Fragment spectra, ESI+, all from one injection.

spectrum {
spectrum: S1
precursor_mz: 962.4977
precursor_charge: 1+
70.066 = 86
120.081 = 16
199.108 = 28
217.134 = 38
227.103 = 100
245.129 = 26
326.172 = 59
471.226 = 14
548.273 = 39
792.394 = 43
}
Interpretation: C48H68N9O12+; most likely C48H67N9O12 as [M+H]+. No structure assigned. Likely class: Carboxylic acids and derivatives. Observed at 617 s.
Peak formulas, by exact mass: 792.394 C40H54N7O10+ loss of C8H14N2O2; 326.172 C15H24N3O5+; 245.129 C14H17N2O2+; 227.103 C10H15N2O4+; 217.134 C13H17N2O+; 199.108 C9H15N2O3+; 120.081 C8H10N+; 70.066 C4H8N+

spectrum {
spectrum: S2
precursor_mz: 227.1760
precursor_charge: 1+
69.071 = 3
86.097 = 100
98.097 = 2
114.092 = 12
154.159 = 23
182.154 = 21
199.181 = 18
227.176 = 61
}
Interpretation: Ion formula C12H23N2O2+; adduct and structure open. Likely class: Carboxylic acids and derivatives. Observed at 617 s.
Peak formulas, by exact mass: 227.176 C12H23N2O2+ precursor; 199.181 C11H23N2O+ loss of CO; 182.154 C11H20NO+ loss of CH3NO; 154.159 C10H20N+ loss of C2H3NO2; 114.092 C6H12NO+ loss of C6H11NO; 86.097 C5H12N+ loss of C7H11NO2

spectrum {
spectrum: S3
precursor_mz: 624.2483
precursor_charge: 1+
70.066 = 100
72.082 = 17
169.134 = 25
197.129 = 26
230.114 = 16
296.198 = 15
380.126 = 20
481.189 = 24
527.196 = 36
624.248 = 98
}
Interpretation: C29H39N5NaO7S+; most likely C29H39N5O7S as [M+Na]+. No structure assigned. Observed at 625 s.
Possible structures for C29H39N5O7S [M+Na]+ (probability): CSCCC(NC(=O)C1CCC(=O)N1)C(=O)N1CCCC1C(=O)NC(Cc1ccccc1)C(=O)N1CCCC1C(=O)O (in silico): 0.16; other: 0.84
Peak formulas, by exact mass: 624.248 C29H39N5NaO7S+ precursor; 527.196 C24H32N4NaO6S+ loss of C5H7NO; 481.189 C23H30N4NaO4S+ loss of C6H9NO3; 296.198 C15H26N3O3+; 230.114 C9H16N3O4+; 197.129 C10H17N2O2+; 169.134 C9H17N2O+; 72.082 C4H10N+; 70.066 C4H8N+

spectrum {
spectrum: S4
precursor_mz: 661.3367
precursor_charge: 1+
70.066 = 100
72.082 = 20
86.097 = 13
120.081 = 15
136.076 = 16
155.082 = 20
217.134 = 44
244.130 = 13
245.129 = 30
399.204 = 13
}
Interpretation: C35H45N6O7+; most likely C35H44N6O7 as [M+H]+. No structure assigned. Likely class: Carboxylic acids and derivatives. Observed at 625 s.
Possible structures for C35H44N6O7 [M+H]+ (probability): CC(C)C1NC(=O)CNC(=O)C2CCCN2C(=O)C(Cc2ccccc2)NC(=O)C2CCCN2C(=O)C(Cc2ccc(O)cc2)NC1=O (in silico): 0.13; other: 0.87
Peak formulas, by exact mass: 399.204 C21H27N4O4+; 245.129 C14H17N2O2+; 244.130 C10H18N3O4+; 217.134 C13H17N2O+; 155.082 C7H11N2O2+; 136.076 C8H10NO+; 120.081 C8H10N+; 86.097 C5H12N+; 72.082 C4H10N+; 70.066 C4H8N+

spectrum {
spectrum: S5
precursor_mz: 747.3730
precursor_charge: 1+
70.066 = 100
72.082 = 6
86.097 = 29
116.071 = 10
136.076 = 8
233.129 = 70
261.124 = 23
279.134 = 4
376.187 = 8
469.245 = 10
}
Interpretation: C39H51N6O9+; most likely C39H50N6O9 as [M+H]+. No structure assigned. Likely class: Polypeptides. Observed at 631 s.
Possible structures for C39H50N6O9 [M+H]+ (probability): CC(C)CC(NC(=O)C(Cc1ccccc1)NC(=O)C1CCC(=O)N1)C(=O)N1CCCC1C(=O)NC(Cc1ccc(O)cc1)C(=O)N1CCCC1C(=O)O (in silico): 0.10; other: 0.90
Peak formulas, by exact mass: 469.245 C24H37O9+; 279.134 C14H19N2O4+; 261.124 C14H17N2O3+; 233.129 C13H17N2O2+; 136.076 C8H10NO+; 116.071 C5H10NO2+; 86.097 C5H12N+; 72.082 C4H10N+; 70.066 C4H8N+

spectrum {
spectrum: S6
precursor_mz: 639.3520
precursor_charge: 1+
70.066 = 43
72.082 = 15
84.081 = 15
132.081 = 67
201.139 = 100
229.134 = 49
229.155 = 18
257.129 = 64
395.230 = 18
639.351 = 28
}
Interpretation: C33H47N6O7+; most likely C33H46N6O7 as [M+H]+. No structure assigned. Observed at 632 s.
Peak formulas, by exact mass: 639.351 C33H47N6O7+ precursor; 395.230 C19H31N4O5+; 257.129 C15H17N2O2+; 229.155 C11H21N2O3+; 229.134 C14H17N2O+; 201.139 C13H17N2+; 132.081 C9H10N+; 84.081 C5H10N+; 72.082 C4H10N+; 70.066 C4H8N+

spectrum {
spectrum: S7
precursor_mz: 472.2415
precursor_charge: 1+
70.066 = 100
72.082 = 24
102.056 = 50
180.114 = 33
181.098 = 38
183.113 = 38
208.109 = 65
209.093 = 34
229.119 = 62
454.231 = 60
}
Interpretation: C20H34N5O8+; most likely C20H33N5O8 as [M+H]+. No structure assigned. Observed at 633 s.
Possible structures for C20H33N5O8 [M+H]+ (probability): CC(C)C(NC(=O)C(CCC(=O)O)NC(=O)C1CCCN1C(=O)C(N)CCC(N)=O)C(=O)O (in silico): 0.12; other: 0.88
Peak formulas, by exact mass: 454.231 C20H32N5O7+ loss of H2O; 229.119 C10H17N2O4+; 209.093 C10H13N2O3+; 208.109 C10H14N3O2+; 183.113 C9H15N2O2+; 181.098 C9H13N2O2+; 180.114 C9H14N3O+; 102.056 C4H8NO2+; 72.082 C4H10N+; 70.066 C4H8N+

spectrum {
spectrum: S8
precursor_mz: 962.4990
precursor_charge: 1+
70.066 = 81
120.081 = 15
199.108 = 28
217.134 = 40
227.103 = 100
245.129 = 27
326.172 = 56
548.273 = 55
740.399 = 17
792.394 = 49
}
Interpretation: C48H68N9O12+; most likely C48H67N9O12 as [M+H]+. No structure assigned. Likely class: Carboxylic acids and derivatives. Observed at 637 s.
Peak formulas, by exact mass: 740.399 C37H54N7O9+; 326.172 C15H24N3O5+; 245.129 C14H17N2O2+; 227.103 C10H15N2O4+; 217.134 C13H17N2O+; 199.108 C9H15N2O3+; 120.081 C8H10N+; 70.066 C4H8N+

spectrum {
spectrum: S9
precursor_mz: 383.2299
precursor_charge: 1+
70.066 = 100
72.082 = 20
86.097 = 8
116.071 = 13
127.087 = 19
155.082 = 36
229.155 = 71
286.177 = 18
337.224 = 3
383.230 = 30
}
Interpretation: C18H31N4O5+; most likely C18H30N4O5 as [M+H]+. No structure assigned. Likely class: Polypeptides. Observed at 639 s.
Possible structures for C18H30N4O5 [M+H]+ (probability): CC(C)CC(NC(=O)C1CCCN1C(=O)C1CCCN1C(=O)CN)C(=O)O (in silico): 0.10; CCC(C)C(NC(=O)C1CCCN1C(=O)C1CCCN1C(=O)CN)C(=O)O (in silico): 0.06; other: 0.84
Peak formulas, by exact mass: 383.230 C18H31N4O5+ precursor; 286.177 C13H24N3O4+ loss of C5H7NO; 229.155 C11H21N2O3+ loss of C7H10N2O2; 155.082 C7H11N2O2+; 127.087 C6H11N2O+; 116.071 C5H10NO2+; 86.097 C5H12N+; 72.082 C4H10N+; 70.066 C4H8N+

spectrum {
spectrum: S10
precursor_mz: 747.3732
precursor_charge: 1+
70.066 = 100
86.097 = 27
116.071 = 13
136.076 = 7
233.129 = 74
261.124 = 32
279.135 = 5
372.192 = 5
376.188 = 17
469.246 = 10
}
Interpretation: C39H51N6O9+; most likely C39H50N6O9 as [M+H]+. No structure assigned. Likely class: Polypeptides. Observed at 652 s.
Possible structures for C39H50N6O9 [M+H]+ (probability): CC(C)CC(NC(=O)C(Cc1ccccc1)NC(=O)C1CCC(=O)N1)C(=O)N1CCCC1C(=O)NC(Cc1ccc(O)cc1)C(=O)N1CCCC1C(=O)O (in silico): 0.10; other: 0.90
Peak formulas, by exact mass: 376.188 C19H26N3O5+; 372.192 C20H26N3O4+; 279.135 C14H19N2O4+; 261.124 C14H17N2O3+; 233.129 C13H17N2O2+; 136.076 C8H10NO+; 116.071 C5H10NO2+; 86.097 C5H12N+; 70.066 C4H8N+

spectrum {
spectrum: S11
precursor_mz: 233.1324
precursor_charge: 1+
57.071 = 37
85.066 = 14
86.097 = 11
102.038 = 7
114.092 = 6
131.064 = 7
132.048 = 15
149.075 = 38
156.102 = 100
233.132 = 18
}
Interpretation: C10H21N2O2S+; most likely C10H20N2O2S as [M+H]+. No structure assigned. Likely class: Carboxylic acids and derivatives. Observed at 652 s.
Possible structures for C10H20N2O2S [M+H]+ (probability): CCC(C)C(=O)NCCC(=O)NCCS (in silico): 0.15; other: 0.85
Peak formulas, by exact mass: 233.132 C10H21N2O2S+ precursor; 156.102 C8H14NO2+ loss of C2H7NS; 149.075 C5H13N2OS+ loss of C5H8O; 132.048 C5H10NOS+ loss of C5H11NO; 131.064 C5H11N2S+ loss of C5H10O2; 114.092 C6H12NO+ loss of C4H9NOS; 102.038 C4H8NS+ loss of C6H13NO2; 86.097 C5H12N+ loss of C5H9NO2S; 85.066 C5H9O+ loss of C5H12N2OS; 57.071 C4H9+ loss of C6H12N2O2S

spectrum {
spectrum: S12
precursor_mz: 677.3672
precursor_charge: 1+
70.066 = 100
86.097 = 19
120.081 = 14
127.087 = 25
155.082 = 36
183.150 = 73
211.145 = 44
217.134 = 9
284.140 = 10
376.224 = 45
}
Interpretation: C36H49N6O7+; most likely C36H48N6O7 as [M+H]+. No structure assigned. Likely class: Polypeptides. Observed at 656 s.
Possible structures for C36H48N6O7 [M+H]+ (probability): CC(C)CC(NC(=O)C1CCCN1C(=O)C(Cc1ccccc1)NC(=O)C1CCCN1C(=O)CN)C(=O)NC(Cc1ccccc1)C(=O)O (in silico): 0.11; CCC(C)C(NC(=O)C1CCCN1C(=O)C(Cc1ccccc1)NC(=O)C1CCCN1C(=O)CN)C(=O)NC(Cc1ccccc1)C(=O)O (in silico): 0.05; other: 0.84
Peak formulas, by exact mass: 376.224 C20H30N3O4+; 284.140 C16H18N3O2+; 217.134 C13H17N2O+; 211.145 C11H19N2O2+; 183.150 C10H19N2O+; 155.082 C7H11N2O2+; 127.087 C6H11N2O+; 120.081 C8H10N+; 86.097 C5H12N+; 70.066 C4H8N+

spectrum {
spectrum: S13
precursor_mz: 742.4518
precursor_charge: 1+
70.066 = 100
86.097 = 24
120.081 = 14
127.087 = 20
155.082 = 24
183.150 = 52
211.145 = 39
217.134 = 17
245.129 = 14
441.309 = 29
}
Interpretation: C38H60N7O8+; most likely C38H59N7O8 as [M+H]+. No structure assigned. Likely class: Polypeptides. Observed at 660 s.
Possible structures for C38H59N7O8 [M+H]+ (probability): CCC(C)C(NC(=O)C(NC(=O)C1CCCN1C(=O)C(Cc1ccccc1)NC(=O)C1CCCN1C(=O)CN)C(C)CC)C(=O)NC(C(=O)O)C(C)C: 0.48; CCC(C)C(NC(=O)C1CCCN1C(=O)C(Cc1ccccc1)NC(=O)C1CCCN1C(=O)CN)C(=O)NC(CC(C)C)C(=O)NC(C(=O)O)C(C)C: 0.12; other: 0.40
Peak formulas, by exact mass: 441.309 C22H41N4O5+; 245.129 C14H17N2O2+; 217.134 C13H17N2O+; 211.145 C11H19N2O2+; 183.150 C10H19N2O+; 155.082 C7H11N2O2+; 127.087 C6H11N2O+; 120.081 C8H10N+; 86.097 C5H12N+; 70.066 C4H8N+

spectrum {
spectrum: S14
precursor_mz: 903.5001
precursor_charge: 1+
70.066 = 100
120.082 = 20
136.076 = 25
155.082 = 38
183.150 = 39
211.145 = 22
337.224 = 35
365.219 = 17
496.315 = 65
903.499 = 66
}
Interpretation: C47H67N8O10+; most likely C47H66N8O10 as [M+H]+. No structure assigned. Likely class: Carboxylic acids and derivatives. Observed at 664 s.
Possible structures for C47H66N8O10 [M+H]+ (probability): CCC(C)C(NC(=O)C1CCCN1C(=O)CNC(=O)C1CCCN1C(=O)C(Cc1ccccc1)NC(=O)C1CCCN1C(=O)C(N)Cc1ccc(O)cc1)C(=O)NC(CC(C)C)C(=O)O (in silico): 0.09; CC(C)CC(NC(=O)C(CC(C)C)NC(=O)C1CCCN1C(=O)CNC(=O)C1CCCN1C(=O)C(Cc1ccccc1)NC(=O)C1CCCN1C(=O)C(N)Cc1ccc(O)cc1)C(=O)O (in silico): 0.04; other: 0.87
Peak formulas, by exact mass: 903.499 C47H67N8O10+ precursor; 337.224 C17H29N4O3+; 211.145 C11H19N2O2+; 183.150 C10H19N2O+; 155.082 C7H11N2O2+; 136.076 C8H10NO+; 120.082 C8H10N+; 70.066 C4H8N+

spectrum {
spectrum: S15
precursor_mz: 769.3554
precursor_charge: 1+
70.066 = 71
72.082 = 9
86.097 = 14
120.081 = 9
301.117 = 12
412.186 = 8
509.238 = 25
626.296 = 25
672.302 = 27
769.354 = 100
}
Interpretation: C39H50N6NaO9+; most likely C39H50N6O9 as [M+Na]+. No structure assigned. Likely class: Polypeptides. Observed at 668 s.
Peak formulas, by exact mass: 769.354 C39H50N6NaO9+ precursor; 672.302 C34H43N5NaO8+ loss of C5H7NO; 626.296 C33H41N5NaO6+ loss of C6H9NO3; 412.186 C20H27N3NaO5+; 301.117 C14H18N2NaO4+; 120.081 C8H10N+; 86.097 C5H12N+; 72.082 C4H10N+; 70.066 C4H8N+

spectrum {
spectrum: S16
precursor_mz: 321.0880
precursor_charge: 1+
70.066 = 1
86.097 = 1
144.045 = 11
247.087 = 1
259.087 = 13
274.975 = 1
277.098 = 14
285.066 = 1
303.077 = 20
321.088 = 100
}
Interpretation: C18H13N2O4+; most likely C18H12N2O4 as [M+H]+. No structure assigned. Observed at 675 s.
Peak formulas, by exact mass: 321.088 C18H13N2O4+ precursor; 303.077 C18H11N2O3+ loss of H2O; 277.098 C17H13N2O2+ loss of CO2; 259.087 C17H11N2O+ loss of CH2O3; 144.045 C9H6NO+ loss of C9H7NO3

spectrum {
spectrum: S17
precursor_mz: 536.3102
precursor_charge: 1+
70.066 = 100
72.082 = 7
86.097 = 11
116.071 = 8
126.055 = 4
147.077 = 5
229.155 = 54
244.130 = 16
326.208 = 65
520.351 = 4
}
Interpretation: C26H42N5O7+; most likely C26H41N5O7 as [M+H]+. No structure assigned. Likely class: Polypeptides. Observed at 678 s.
Possible structures for C26H41N5O7 [M+H]+ (probability): CC(C)CC(NC(=O)C1CCCN1C(=O)C1CCCN1C(=O)C(NC(=O)C1CCC(=O)N1)C(C)C)C(=O)O (in silico): 0.08; CCC(C)C(NC(=O)C1CCCN1C(=O)C1CCCN1C(=O)C(NC(=O)C1CCC(=O)N1)C(C)C)C(=O)O (in silico): 0.05; other: 0.87
Peak formulas, by exact mass: 326.208 C16H28N3O4+; 244.130 C10H18N3O4+; 229.155 C11H21N2O3+; 147.077 C5H11N2O3+; 126.055 C6H8NO2+; 116.071 C5H10NO2+; 86.097 C5H12N+; 72.082 C4H10N+; 70.066 C4H8N+

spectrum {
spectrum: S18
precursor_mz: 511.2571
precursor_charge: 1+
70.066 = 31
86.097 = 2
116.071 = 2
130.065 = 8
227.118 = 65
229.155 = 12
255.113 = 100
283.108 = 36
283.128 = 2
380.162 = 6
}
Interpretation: C27H35N4O6+; most likely C27H34N4O6 as [M+H]+. No structure assigned. Observed at 680 s.
Peak formulas, by exact mass: 380.162 C21H22N3O4+ loss of C6H13NO2; 283.108 C16H15N2O3+; 255.113 C15H15N2O2+; 229.155 C11H21N2O3+; 227.118 C14H15N2O+; 130.065 C9H8N+; 70.066 C4H8N+

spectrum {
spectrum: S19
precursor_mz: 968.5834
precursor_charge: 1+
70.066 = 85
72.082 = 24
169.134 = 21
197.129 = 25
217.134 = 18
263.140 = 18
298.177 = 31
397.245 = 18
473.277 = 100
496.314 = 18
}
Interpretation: C49H78N9O11+; most likely C49H77N9O11 as [M+H]+. No structure assigned. Likely class: Polypeptides. Observed at 683 s.
Possible structures for C49H77N9O11 [M+H]+ (probability): CC(C)CC(NC(=O)C(Cc1ccccc1)NC(=O)C1CCCN1C(=O)C1CCCN1C(=O)C(NC(=O)C(NC(=O)C(NC(=O)C1CCCN1C(=O)C(N)C(C)O)C(C)C)C(C)C)C(C)C)C(=O)O: 0.28; other: 0.72
Peak formulas, by exact mass: 397.245 C18H37O9+; 298.177 C14H24N3O4+; 263.140 C14H19N2O3+; 217.134 C13H17N2O+; 197.129 C10H17N2O2+; 169.134 C9H17N2O+; 72.082 C4H10N+; 70.066 C4H8N+

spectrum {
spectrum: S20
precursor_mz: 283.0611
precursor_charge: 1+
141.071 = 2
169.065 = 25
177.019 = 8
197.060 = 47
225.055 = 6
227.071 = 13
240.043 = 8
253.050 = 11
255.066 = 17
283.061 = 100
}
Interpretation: Ion formula C16H11O5+; adduct and structure open. Observed at 685 s.
Peak formulas, by exact mass: 283.061 C16H11O5+ precursor; 255.066 C15H11O4+ loss of CO; 253.050 C15H9O4+ loss of CH2O; 240.043 C14H8O4+•; 227.071 C14H11O3+ loss of C2O2; 225.055 C14H9O3+ loss of C2H2O2; 197.060 C13H9O2+ loss of C3H2O3; 177.019 C9H5O4+ loss of C7H6O; 169.065 C12H9O+ loss of C4H2O4

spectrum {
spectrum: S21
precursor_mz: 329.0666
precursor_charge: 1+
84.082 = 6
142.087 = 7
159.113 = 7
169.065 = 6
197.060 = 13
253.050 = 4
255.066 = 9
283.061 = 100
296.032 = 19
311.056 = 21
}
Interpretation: C17H13O7+; most likely C17H12O7 as [M+H]+. No structure assigned. Observed at 686 s.
Peak formulas, by exact mass: 311.056 C17H11O6+ loss of H2O; 283.061 C16H11O5+ loss of CH2O2; 255.066 C15H11O4+ loss of C2H2O3; 253.050 C15H9O4+ loss of C2H4O3; 197.060 C13H9O2+ loss of C4H4O5; 169.065 C12H9O+ loss of C5H4O6

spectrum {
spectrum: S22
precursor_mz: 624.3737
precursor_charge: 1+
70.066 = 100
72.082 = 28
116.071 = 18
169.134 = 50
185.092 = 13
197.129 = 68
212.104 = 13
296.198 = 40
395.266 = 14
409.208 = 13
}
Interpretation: C29H50N7O8+; most likely C29H49N7O8 as [M+H]+. No structure assigned. Likely class: Carboxylic acids and derivatives. Observed at 691 s.
Possible structures for C29H49N7O8 [M+H]+ (probability): CC(C)C1NC(=O)C(C(C)C)NC(=O)C(C(C)C)NC(=O)C2CCCN2C(=O)C(C(C)O)NC(=O)C(CCC(N)=O)NC1=O (in silico): 0.13; other: 0.87
Peak formulas, by exact mass: 409.208 C17H27N7O5+•; 296.198 C15H26N3O3+; 212.104 C9H14N3O3+; 197.129 C10H17N2O2+; 185.092 C8H13N2O3+; 169.134 C9H17N2O+; 116.071 C5H10NO2+; 72.082 C4H10N+; 70.066 C4H8N+

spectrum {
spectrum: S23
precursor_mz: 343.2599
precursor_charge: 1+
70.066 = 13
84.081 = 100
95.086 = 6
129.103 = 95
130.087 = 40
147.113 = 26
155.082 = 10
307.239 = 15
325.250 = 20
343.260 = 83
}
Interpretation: Level 3: related to the [M+H]+ ion of 3-hydroxylauroyl lysine, CCCCCCCCCC(O)CC(=O)NC(CCCCN)C(=O)O, with -H2 (-2.0157 Da). (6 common, 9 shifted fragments) So [M+H]+ of C18H34N2O4. Reads as two fewer hydrogens (one more ring or double bond). Observed at 704 s.
Peak formulas, by exact mass: 343.260 C18H35N2O4+ precursor; 325.250 C18H33N2O3+ loss of H2O; 307.239 C18H31N2O2+ loss of 2 H2O; 155.082 C7H11N2O2+ loss of C11H24O2; 147.113 C6H15N2O2+ loss of C12H20O2; 130.087 C6H12NO2+; 129.103 C6H13N2O+; 95.086 C7H11+; 84.081 C5H10N+

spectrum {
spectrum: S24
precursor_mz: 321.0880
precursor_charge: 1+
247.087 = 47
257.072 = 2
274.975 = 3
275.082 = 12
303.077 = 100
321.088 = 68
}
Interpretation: C18H13N2O4+; most likely C18H12N2O4 as [M+H]+. No structure assigned. Observed at 712 s.
Peak formulas, by exact mass: 321.088 C18H13N2O4+ precursor; 303.077 C18H11N2O3+ loss of H2O; 275.082 C17H11N2O2+ loss of CH2O2; 247.087 C16H11N2O+ loss of C2H2O3

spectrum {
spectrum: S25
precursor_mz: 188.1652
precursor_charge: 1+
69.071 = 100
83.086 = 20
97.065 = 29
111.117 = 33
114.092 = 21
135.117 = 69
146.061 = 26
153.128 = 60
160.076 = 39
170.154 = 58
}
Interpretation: Ion formula C10H22NO2+; adduct and structure open. Observed at 713 s.
Peak formulas, by exact mass: 170.154 C10H20NO+ loss of H2O; 153.128 C10H17O+ loss of H2O + NH3; 135.117 C10H15+ loss of 2 H2O + NH3; 111.117 C8H15+ loss of C2H7NO2; 97.065 C6H9O+ loss of C4H13NO; 83.086 C6H11+ loss of C4H11NO2; 69.071 C5H9+ loss of C5H13NO2

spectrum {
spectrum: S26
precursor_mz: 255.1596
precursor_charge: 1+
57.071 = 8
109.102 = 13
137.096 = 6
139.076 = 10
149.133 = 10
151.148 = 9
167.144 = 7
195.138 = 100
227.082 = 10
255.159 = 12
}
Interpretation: Ion formula C14H23O4+; adduct and structure open. Observed at 725 s.
Peak formulas, by exact mass: 255.159 C14H23O4+ precursor; 195.138 C12H19O2+ loss of C2H4O2; 167.144 C11H19O+ loss of C3H4O3; 151.148 C11H19+ loss of C3H4O4; 149.133 C11H17+ loss of C3H6O4; 139.076 C8H11O2+ loss of C6H12O2; 137.096 C9H13O+ loss of C5H10O3; 109.102 C8H13+ loss of C6H10O4; 57.071 C4H9+ loss of C10H14O4

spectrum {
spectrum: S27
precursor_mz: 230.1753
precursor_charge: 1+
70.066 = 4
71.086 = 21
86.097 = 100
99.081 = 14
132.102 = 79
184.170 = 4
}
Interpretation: C12H24NO3+; most likely C12H23NO3 as [M+H]+. No structure assigned. Likely class: Carboxylic acids and derivatives. Observed at 726 s.
Peak formulas, by exact mass: 132.102 C6H14NO2+ loss of C6H10O; 99.081 C6H11O+ loss of C6H13NO2; 86.097 C5H12N+ loss of C7H12O3; 71.086 C5H11+ loss of C7H13NO3

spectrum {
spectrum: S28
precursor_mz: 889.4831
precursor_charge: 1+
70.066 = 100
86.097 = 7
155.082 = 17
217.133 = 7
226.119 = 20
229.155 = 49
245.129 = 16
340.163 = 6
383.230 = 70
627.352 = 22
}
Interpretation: C46H65N8O10+; most likely C46H64N8O10 as [M+H]+. No structure assigned. Likely class: Carboxylic acids and derivatives. Observed at 727 s.
Peak formulas, by exact mass: 627.352 C32H47N6O7+; 340.163 C14H22N5O5+; 245.129 C14H17N2O2+; 229.155 C11H21N2O3+; 226.119 C10H16N3O3+; 155.082 C7H11N2O2+; 86.097 C5H12N+; 70.066 C4H8N+

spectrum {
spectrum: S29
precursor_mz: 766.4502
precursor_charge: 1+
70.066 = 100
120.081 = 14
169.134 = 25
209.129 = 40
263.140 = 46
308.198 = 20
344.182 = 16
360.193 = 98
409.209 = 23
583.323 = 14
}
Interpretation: C40H60N7O8+; most likely C40H59N7O8 as [M+H]+. No structure assigned. Observed at 737 s.
Peak formulas, by exact mass: 409.209 C19H29N4O6+; 360.193 C19H26N3O4+; 344.182 C15H26N3O6+; 308.198 C16H26N3O3+; 263.140 C14H19N2O3+; 209.129 C11H17N2O2+; 169.134 C9H17N2O+; 120.081 C8H10N+; 70.066 C4H8N+

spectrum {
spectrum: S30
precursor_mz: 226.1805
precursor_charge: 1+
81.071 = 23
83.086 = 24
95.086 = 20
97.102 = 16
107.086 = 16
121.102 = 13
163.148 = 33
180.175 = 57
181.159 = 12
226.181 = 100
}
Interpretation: Ion formula C13H24NO2+; adduct and structure open. Observed at 744 s.
Peak formulas, by exact mass: 226.181 C13H24NO2+ precursor; 181.159 C12H21O+ loss of CH3NO; 180.175 C12H22N+ loss of CH2O2; 163.148 C12H19+ loss of CH5NO2; 121.102 C9H13+ loss of C4H11NO2; 107.086 C8H11+ loss of C5H13NO2; 97.102 C7H13+ loss of C6H11NO2; 95.086 C7H11+ loss of C6H13NO2; 83.086 C6H11+ loss of C7H13NO2; 81.071 C6H9+ loss of C7H15NO2

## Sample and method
Species: Pseudomonas frederiksbergensis
MS platform: Q Exactive
Preparation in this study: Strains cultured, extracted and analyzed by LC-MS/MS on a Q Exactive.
Strain: OS210
Dataset: Tiny Earth JGI strains Batch 1
MassIVE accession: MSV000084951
